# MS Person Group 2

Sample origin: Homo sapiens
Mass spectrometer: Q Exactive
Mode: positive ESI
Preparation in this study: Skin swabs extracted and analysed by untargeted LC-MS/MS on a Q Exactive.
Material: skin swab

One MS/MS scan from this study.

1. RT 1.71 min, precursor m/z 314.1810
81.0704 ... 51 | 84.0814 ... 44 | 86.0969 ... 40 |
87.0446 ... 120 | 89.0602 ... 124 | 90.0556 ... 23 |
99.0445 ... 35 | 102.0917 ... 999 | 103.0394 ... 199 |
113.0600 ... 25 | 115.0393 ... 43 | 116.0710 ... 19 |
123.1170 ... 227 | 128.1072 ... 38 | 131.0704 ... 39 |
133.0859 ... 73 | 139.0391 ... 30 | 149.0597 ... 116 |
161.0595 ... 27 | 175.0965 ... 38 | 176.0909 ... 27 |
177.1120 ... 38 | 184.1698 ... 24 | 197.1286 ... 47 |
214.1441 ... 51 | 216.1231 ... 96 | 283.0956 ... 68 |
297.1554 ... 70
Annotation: Composition C12H28NO8+; not identified further.
Peak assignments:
81.0704 C6H9+
87.0446 C4H7O2+
89.0602 C4H9O2+
103.0394 C4H7O3+
115.0393 C5H7O3+
123.1170 C9H15+
133.0859 C6H13O3+
149.0597 C9H9O2+
214.1441 C11H20NO3+
216.1231 C10H18NO4+
297.1554 C12H25O8+
